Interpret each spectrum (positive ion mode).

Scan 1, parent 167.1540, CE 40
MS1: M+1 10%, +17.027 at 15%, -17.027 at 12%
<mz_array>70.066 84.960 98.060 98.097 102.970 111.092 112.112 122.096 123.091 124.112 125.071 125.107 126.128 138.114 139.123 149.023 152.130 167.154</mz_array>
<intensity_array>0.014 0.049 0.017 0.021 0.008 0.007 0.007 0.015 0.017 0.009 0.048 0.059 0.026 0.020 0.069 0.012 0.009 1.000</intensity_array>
<label>"C4H8N+ loss of C6H11N" "" "" "C6H12N+ loss of C4H7N" "" "C6H11N2+ loss of C4H8" "C7H14N+ loss of C3H5N" "C8H12N+ loss of C2H7N" "C7H11N2+ loss of C3H8" "C8H14N+ loss of C2H5N" "" "C7H13N2+ loss of C3H6" "C8H16N+ loss of C2H3N" "" "C8H15N2+ loss of C2H4" "" "" "C10H19N2+ precursor"</label>
What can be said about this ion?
Composition C10H19N2+; not identified further. (p = 0.99). Retention 337 s.

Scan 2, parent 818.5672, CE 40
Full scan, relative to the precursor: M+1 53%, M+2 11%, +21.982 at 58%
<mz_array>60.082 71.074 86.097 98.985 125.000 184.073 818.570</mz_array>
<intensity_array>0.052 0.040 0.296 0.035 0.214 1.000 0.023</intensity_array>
<label>"C3H10N+" "" "C5H12N+" "" "C2H6O4P+" "C5H15NO4P+" "C47H81NO8P+ precursor"</label>
Identity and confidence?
Composition C47H81NO8P+; not identified further. (p = 0.94). Retention 338 s.

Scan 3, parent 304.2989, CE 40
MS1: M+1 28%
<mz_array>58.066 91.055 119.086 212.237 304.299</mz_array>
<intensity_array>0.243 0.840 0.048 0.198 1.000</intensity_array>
<label>"C3H8N+" "C7H7+" "C9H11+" "C14H30N+ loss of C7H8" "C21H38N+ precursor"</label>
Identity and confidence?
[M]+ of C21H38N: Benzododecinium, CCCCCCCCCCCC[N+](C)(C)Cc1ccccc1, or an isomer much like it. Class: Benzene and substituted derivatives. (p = 0.97). Retention 339 s.
Ranked candidates for C21H38N [M]+: Benzododecinium, CCCCCCCCCCCC[N+](C)(C)Cc1ccccc1 (0.97); something else (0.03)

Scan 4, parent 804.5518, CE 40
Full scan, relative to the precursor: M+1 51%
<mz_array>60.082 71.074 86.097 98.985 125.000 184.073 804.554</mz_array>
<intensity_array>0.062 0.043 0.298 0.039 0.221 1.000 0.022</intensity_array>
<label>"C3H10N+" "" "C5H12N+" "" "C2H6O4P+" "C5H15NO4P+" "C46H79NO8P+ precursor"</label>
What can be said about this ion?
PC 38:7, C46H78NO8P, [M+H]+; phosphatidylcholine by its class-specific fragments. Retention 341 s.

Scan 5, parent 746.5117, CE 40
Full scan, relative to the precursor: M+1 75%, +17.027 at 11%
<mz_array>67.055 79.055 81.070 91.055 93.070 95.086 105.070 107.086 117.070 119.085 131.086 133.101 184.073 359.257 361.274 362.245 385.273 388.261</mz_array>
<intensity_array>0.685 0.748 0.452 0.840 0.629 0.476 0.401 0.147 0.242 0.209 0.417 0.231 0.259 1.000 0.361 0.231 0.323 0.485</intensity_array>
<label>"C5H7+" "C6H7+" "C6H9+" "C7H7+" "C7H9+" "C7H11+" "C8H9+" "C8H11+" "C9H9+" "C9H11+" "C10H11+" "C10H13+" "C5H15NO4P+" "C23H35O3+" "C23H37O3+" "C18H37NO4P+" "" "C20H39NO4P+"</label>
What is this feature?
Composition C43H73NO7P+; not identified further. (p = 0.95). Retention 343 s.

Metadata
Organism or sample type: Mus musculus
MS platform: Thermo Q Exactive Plus Orbitrap
Material: heart
Treatment: sham surgery (control)
Time: 3 days post-surgery
Genotype: Fgf21 floxed control (wild type)
Method: positive ion mode, reversed phase C18
Sample: sample source: Heart
Study: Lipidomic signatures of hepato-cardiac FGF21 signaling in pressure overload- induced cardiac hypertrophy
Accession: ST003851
